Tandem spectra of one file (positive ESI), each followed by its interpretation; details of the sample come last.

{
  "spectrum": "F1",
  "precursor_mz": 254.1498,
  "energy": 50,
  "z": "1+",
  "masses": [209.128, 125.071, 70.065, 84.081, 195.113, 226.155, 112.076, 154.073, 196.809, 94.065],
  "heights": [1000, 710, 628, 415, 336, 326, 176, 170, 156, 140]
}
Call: Ion formula C12H20N3O3+; adduct and structure open. Class: Carboxylic acids and derivatives. Elutes at 0.4 min.
Annotated peaks: 70.065: C4H8N+ | 84.081: C5H10N+ | 94.065: C6H8N+ | 112.076: C6H10NO+ | 125.071: C6H9N2O+ | 154.073: C7H10N2O2+• | 195.113: C10H15N2O2+ (loss of C2H5NO) | 209.128: C11H17N2O2+ (loss of CH3NO) | 226.155: C11H20N3O2+ (loss of CO)

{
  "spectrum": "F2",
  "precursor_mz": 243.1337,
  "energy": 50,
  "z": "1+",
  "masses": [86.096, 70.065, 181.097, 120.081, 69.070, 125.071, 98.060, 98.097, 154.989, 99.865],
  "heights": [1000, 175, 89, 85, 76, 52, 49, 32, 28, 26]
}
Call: Ion formula probably C11H19N2O4+. Class: Carboxylic acids and derivatives. Elutes at 0.4 min.
Annotated peaks: 69.070: C5H9+ | 70.065: C4H8N+ | 86.096: C5H12N+ | 98.060: C5H8NO+ | 120.081: C8H10N+ | 125.071: C6H9N2O+ | 181.097: C9H13N2O2+ (loss of C2H6O2)

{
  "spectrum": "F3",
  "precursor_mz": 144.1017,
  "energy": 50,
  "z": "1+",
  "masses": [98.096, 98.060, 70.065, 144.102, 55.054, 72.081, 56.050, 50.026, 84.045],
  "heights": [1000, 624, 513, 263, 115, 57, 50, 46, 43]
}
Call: Ion formula C7H14NO2+; adduct and structure open. Elutes at 0.4 min.
Annotated peaks: 55.054: C4H7+ (loss of C3H7NO2) | 56.050: C3H6N+ (loss of C4H8O2) | 70.065: C4H8N+ (loss of C3H6O2) | 72.081: C4H10N+ (loss of C3H4O2) | 84.045: C4H6NO+ (loss of C3H8O) | 98.060: C5H8NO+ (loss of C2H6O) | 98.096: C6H12N+ (loss of CH2O2) | 144.102: C7H14NO2+ precursor

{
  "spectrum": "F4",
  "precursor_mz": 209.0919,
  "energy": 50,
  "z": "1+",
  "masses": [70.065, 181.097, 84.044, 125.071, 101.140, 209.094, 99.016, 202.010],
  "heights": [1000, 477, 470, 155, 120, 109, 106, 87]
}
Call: Ion formula C10H13N2O3+; adduct and structure open. Class: Carboxylic acids and derivatives. Elutes at 0.4 min.
Annotated peaks: 70.065: C4H8N+ | 84.044: C4H6NO+ | 125.071: C6H9N2O+ (loss of C4H4O2) | 181.097: C9H13N2O2+ (loss of CO) | 209.094: C10H13N2O3+ precursor
Chance of each structure: 1,7-diazatricyclo[7.3.0.03,7]dodecane-2,6,8-trione, O=C1C2CCC(=O)N2C(=O)C2CCCN12 as [M+H]+ 0.21 | Cyclo(Pro-Glu), O=C(O)CCC1NC(=O)C2CCCN2C1=O as [M+H-H2O]+ 0.10 | PyroGlu-Pro, O=C1CCC(C(=O)N2CCCC2C(=O)O)N1 as [M+H-H2O]+ 0.06 | none of these 0.63

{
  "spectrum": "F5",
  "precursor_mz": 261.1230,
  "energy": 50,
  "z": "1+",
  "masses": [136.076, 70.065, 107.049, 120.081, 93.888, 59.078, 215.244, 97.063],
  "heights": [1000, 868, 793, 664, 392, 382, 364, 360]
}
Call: cyclo(tyrosyl-prolyl), O=C1NC(Cc2ccc(O)cc2)C(=O)N2CCCC12 or a close isomer (C14H16N2O3, [M+H]+). Class: Carboxylic acids and derivatives. Elutes at 0.5 min.
Annotated peaks: 70.065: C4H8N+ | 107.049: C7H7O+ | 120.081: C8H10N+ | 136.076: C8H10NO+
Chance of each structure for C14H16N2O3 [M+H]+: cyclo(tyrosyl-prolyl), O=C1NC(Cc2ccc(O)cc2)C(=O)N2CCCC12 0.36 | none of these 0.64

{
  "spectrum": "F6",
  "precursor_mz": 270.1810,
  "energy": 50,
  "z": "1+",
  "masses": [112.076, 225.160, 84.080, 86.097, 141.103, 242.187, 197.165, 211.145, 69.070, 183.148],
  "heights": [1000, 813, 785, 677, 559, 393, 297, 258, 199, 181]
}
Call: Ion formula C13H24N3O3+; adduct and structure open. Class: Carboxylic acids and derivatives. Elutes at 0.5 min.
Annotated peaks: 69.070: C5H9+ | 84.080: C5H10N+ | 86.097: C5H12N+ | 112.076: C6H10NO+ | 141.103: C7H13N2O+ | 197.165: C11H21N2O+ (loss of C2H3NO2) | 211.145: C11H19N2O2+ (loss of C2H5NO) | 225.160: C12H21N2O2+ (loss of CH3NO)

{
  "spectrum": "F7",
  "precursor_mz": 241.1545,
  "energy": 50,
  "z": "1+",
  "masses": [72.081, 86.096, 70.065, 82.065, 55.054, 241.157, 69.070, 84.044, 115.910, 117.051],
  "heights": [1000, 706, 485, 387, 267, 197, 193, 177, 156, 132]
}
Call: Ion formula C12H21N2O3+; adduct and structure open. Class: Carboxylic acids and derivatives. Elutes at 0.5 min.
Annotated peaks: 55.054: C4H7+ | 69.070: C5H9+ | 70.065: C4H8N+ | 72.081: C4H10N+ | 82.065: C5H8N+ | 84.044: C4H6NO+ | 86.096: C5H12N+ | 241.157: C12H21N2O3+ precursor

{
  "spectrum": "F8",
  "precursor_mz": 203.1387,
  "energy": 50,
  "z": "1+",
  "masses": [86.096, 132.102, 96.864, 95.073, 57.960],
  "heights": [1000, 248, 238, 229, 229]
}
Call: Likely formula C9H18N2O3 ([M+H]+, ion C9H19N2O3+). Class: Carboxylic acids and derivatives. Elutes at 0.5 min.
Annotated peaks: 86.096: C5H12N+ | 132.102: C6H14NO2+ (loss of C3H5NO)
Chance of each structure for C9H18N2O3 [M+H]+: Ala-Ile, CCC(C)C(NC(=O)C(C)N)C(=O)O 0.42 | Ala-Leu, CC(C)CC(NC(=O)C(C)N)C(=O)O 0.07 | none of these 0.51

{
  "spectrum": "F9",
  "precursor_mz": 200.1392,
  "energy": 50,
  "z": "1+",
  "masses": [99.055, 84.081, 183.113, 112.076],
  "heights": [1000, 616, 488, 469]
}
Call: Ion formula C9H18N3O2+; adduct and structure open. Elutes at 0.5 min.
Annotated peaks: 84.081: C5H10N+ | 99.055: C4H7N2O+ | 112.076: C6H10NO+ (loss of C3H8N2O) | 183.113: C9H15N2O2+ (loss of NH3)

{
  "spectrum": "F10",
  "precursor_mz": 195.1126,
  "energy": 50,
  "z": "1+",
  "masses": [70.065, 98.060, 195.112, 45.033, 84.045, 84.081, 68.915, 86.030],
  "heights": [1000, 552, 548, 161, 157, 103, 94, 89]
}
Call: Ion formula C10H15N2O2+; adduct and structure open. Elutes at 0.5 min.
Annotated peaks: 45.033: C2H5O+ | 70.065: C4H8N+ | 84.045: C4H6NO+ | 84.081: C5H10N+ | 98.060: C5H8NO+ (loss of C5H7NO) | 195.112: C10H15N2O2+ precursor

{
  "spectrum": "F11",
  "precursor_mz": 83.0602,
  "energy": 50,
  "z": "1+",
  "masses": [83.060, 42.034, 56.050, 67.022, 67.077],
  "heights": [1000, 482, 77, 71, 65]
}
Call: Ion formula C4H7N2+; adduct and structure open. Class: Azoles. Elutes at 0.5 min.
Annotated peaks: 42.034: C2H4N+ (loss of C2H3N) | 56.050: C3H6N+ (loss of HCN) | 83.060: C4H7N2+ precursor

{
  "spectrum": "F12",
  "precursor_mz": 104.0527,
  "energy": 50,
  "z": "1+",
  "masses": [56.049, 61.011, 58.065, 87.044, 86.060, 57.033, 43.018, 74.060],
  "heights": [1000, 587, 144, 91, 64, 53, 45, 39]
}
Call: Likely formula C4H9NS ([M+H]+, ion C4H10NS+). Elutes at 0.5 min.
Annotated peaks: 56.049: C3H6N+ (loss of CH4S) | 58.065: C3H8N+ (loss of CH2S) | 61.011: C2H5S+ (loss of C2H5N)
Chance of each structure for C4H9NS [M+H]+: CSCCC=N (in silico) 0.17 | 1-(methylsulfanylmethyl)aziridine, CSCN1CC1 0.10 | N-(methylsulfanylmethyl)ethenamine, C=CNCSC 0.05 | none of these 0.68

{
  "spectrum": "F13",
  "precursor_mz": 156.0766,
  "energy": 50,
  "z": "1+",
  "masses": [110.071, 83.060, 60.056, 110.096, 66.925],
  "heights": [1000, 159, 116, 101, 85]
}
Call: Likely formula C6H9N3O2 ([M+H]+, ion C6H10N3O2+). Class: Carboxylic acids and derivatives. Elutes at 0.5 min.
Annotated peaks: 83.060: C4H7N2+ (loss of C2H3NO2) | 110.071: C5H8N3+ (loss of CH2O2)
Chance of each structure for C6H9N3O2 [M+H]+: histidine, NC(Cc1c[nH]cn1)C(=O)O 0.45 | none of these 0.55

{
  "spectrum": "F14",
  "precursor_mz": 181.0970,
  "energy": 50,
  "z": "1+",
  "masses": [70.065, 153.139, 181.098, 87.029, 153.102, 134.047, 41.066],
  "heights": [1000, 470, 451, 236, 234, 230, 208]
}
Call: Ion formula C9H13N2O2+; adduct and structure open. Elutes at 0.6 min.
Annotated peaks: 70.065: C4H8N+ | 134.047: C7H6N2O+• | 153.102: C8H13N2O+ (loss of CO) | 181.098: C9H13N2O2+ precursor

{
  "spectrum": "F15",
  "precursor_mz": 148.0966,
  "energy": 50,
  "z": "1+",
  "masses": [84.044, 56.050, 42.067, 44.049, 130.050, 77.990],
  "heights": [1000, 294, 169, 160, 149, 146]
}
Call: Ion formula C6H14NO3+; adduct and structure open. Elutes at 0.6 min.
Annotated peaks: 44.049: C2H6N+ | 56.050: C3H6N+ (loss of C3H8O3) | 84.044: C4H6NO+ (loss of C2H8O2)

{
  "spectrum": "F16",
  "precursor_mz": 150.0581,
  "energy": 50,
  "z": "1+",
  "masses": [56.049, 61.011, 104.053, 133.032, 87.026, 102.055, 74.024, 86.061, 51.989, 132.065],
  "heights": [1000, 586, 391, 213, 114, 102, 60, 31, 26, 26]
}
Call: C5H11NO2S, seen as [M+H]+. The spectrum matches Methionine, CSCCC(N)C(=O)O (MSI level 2). Belongs to Carboxylic acids and derivatives. Elutes at 0.6 min.
Annotated peaks: 56.049: C3H6N+ (loss of C2H6O2S) | 61.011: C2H5S+ (loss of C3H7NO2) | 74.024: C2H4NO2+ (loss of C3H8S) | 87.026: C4H7S+ (loss of CH5NO2) | 102.055: C4H8NO2+ (loss of CH4S) | 104.053: C4H10NS+ (loss of CH2O2) | 133.032: C5H9O2S+ (loss of NH3)

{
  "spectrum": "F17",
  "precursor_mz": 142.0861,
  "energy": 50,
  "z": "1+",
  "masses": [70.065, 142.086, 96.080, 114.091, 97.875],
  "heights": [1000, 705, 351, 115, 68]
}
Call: Ion formula C7H12NO2+; adduct and structure open. Elutes at 0.6 min.
Annotated peaks: 70.065: C4H8N+ (loss of C3H4O2) | 96.080: C6H10N+ (loss of CH2O2) | 114.091: C6H12NO+ (loss of CO) | 142.086: C7H12NO2+ precursor
Chance of each structure for C7H11NO2 [M+H]+: CC1OC(=O)C2CCCN12 0.14 | none of these 0.86

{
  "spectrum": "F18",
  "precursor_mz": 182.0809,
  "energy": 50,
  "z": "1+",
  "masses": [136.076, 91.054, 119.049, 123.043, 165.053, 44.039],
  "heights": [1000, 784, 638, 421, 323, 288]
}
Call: Neutral formula C9H11NO3 ([M+H]+); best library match Tyrosine, SMILES NC(Cc1ccc(O)cc1)C(=O)O. (Organic acids and derivatives > Carboxylic acids and derivatives). Elutes at 0.6 min.
Annotated peaks: 91.054: C7H7+ (loss of C2H5NO3) | 119.049: C8H7O+ (loss of CH5NO2) | 123.043: C7H7O2+ (loss of C2H5NO) | 136.076: C8H10NO+ (loss of CH2O2)

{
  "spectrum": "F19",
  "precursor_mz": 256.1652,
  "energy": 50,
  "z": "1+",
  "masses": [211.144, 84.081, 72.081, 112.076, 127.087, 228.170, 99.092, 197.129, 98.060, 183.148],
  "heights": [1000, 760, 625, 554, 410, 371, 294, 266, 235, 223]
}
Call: Ion formula C12H22N3O3+; adduct and structure open. Class: Carboxylic acids and derivatives. Elutes at 0.6 min.
Annotated peaks: 72.081: C4H10N+ | 84.081: C5H10N+ | 98.060: C5H8NO+ | 99.092: C5H11N2+ | 112.076: C6H10NO+ | 127.087: C6H11N2O+ | 183.148: C10H19N2O+ (loss of C2H3NO2) | 197.129: C10H17N2O2+ (loss of C2H5NO) | 211.144: C11H19N2O2+ (loss of CH3NO) | 228.170: C11H22N3O2+ (loss of CO)

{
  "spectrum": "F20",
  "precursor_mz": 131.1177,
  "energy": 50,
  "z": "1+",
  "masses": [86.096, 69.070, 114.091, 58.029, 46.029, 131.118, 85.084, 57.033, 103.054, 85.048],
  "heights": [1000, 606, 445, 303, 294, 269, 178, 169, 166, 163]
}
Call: Likely formula C6H14N2O ([M+H]+, ion C6H15N2O+). Class: Carboxylic acids and derivatives. Elutes at 0.6 min.
Annotated peaks: 46.029: CH4NO+ (loss of C5H11N) | 57.033: C3H5O+ (loss of C3H10N2) | 58.029: C2H4NO+ (loss of C4H11N) | 69.070: C5H9+ (loss of CH6N2O) | 86.096: C5H12N+ (loss of CH3NO) | 114.091: C6H12NO+ (loss of NH3) | 131.118: C6H15N2O+ precursor
Chance of each structure for C6H14N2O [M+H]+: N-(5-aminopentyl)formamide, NCCCCCNC=O 0.45 | none of these 0.55

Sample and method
Organism: Escherichia coli
Acquired on: Thermo Orbitrap Exploris 240
Sample metadata: time: 2 h; strain: clinical isolate; treatment: untreated growth control; material: culture supernatant; sample source: E coli bacteria medium supernatant; timepoint: 2h
Title: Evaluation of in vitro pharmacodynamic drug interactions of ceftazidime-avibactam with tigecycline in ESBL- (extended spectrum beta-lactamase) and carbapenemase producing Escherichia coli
